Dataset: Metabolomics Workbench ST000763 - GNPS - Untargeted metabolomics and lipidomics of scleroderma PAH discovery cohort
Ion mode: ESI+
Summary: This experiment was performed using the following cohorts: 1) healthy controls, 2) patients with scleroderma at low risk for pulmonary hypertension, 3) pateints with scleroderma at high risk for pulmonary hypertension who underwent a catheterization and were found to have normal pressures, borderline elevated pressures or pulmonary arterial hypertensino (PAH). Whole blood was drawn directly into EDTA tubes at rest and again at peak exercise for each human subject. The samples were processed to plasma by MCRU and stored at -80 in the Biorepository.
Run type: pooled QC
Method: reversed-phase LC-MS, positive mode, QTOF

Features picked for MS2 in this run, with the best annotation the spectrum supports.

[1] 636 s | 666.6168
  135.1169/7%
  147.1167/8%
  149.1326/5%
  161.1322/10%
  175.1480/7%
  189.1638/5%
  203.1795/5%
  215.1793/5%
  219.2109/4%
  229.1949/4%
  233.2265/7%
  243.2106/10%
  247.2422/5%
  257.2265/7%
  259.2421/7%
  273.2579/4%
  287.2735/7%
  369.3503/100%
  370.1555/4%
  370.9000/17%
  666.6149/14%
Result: cholesteryl ester; CE 18:2; C45H76O2; [M+NH4]+.
Peak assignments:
  135.1169 C10H15+
  147.1167 C11H15+
  149.1326 C11H17+
  161.1322 C12H17+
  175.1480 C13H19+
  189.1638 C14H21+
  203.1795 C15H23+
  215.1793 C16H23+
  219.2109 C16H27+
  229.1949 C17H25+
  233.2265 C17H29+
  243.2106 C18H27+
  247.2422 C18H31+
  257.2265 C19H29+
  259.2421 C19H31+
  273.2579 C20H33+
  287.2735 C21H35+
  369.3503 C27H45+
  666.6149 C45H80NO2+ (precursor)

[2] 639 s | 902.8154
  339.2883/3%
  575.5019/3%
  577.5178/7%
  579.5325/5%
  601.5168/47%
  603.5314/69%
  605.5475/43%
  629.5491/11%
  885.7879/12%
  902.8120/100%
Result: Level 3: TG 54:3 | C57H104O6 | [M+NH4]+. Only the total of carbons and double bonds is known.
Peak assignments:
  339.2883 C21H39O3+
  575.5019 C37H67O4+
  577.5178 C37H69O4+
  579.5325 C37H71O4+
  601.5168 C39H69O4+
  605.5475 C39H73O4+
  629.5491 C41H73O4+
  885.7879 C57H105O6+ loss of NH3
  902.8120 C57H108NO6+ (precursor)

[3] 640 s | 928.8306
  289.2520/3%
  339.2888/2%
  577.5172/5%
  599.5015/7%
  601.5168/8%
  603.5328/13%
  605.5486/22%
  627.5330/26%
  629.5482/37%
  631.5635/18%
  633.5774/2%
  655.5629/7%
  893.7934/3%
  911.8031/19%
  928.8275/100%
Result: triacylglycerol; TG 56:4; C59H106O6; [M+NH4]+.
Peak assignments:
  289.2520 C20H33O+
  339.2888 C21H39O3+
  577.5172 C37H69O4+
  599.5015 C39H67O4+
  601.5168 C39H69O4+
  603.5328 C39H71O4+
  605.5486 C39H73O4+
  627.5330 C41H71O4+
  629.5482 C41H73O4+
  631.5635 C41H75O4+
  655.5629 C43H75O4+
  893.7934 C59H105O5+ loss of H2O + NH3
  911.8031 C59H107O6+ loss of NH3
  928.8275 C59H110NO6+ (precursor)
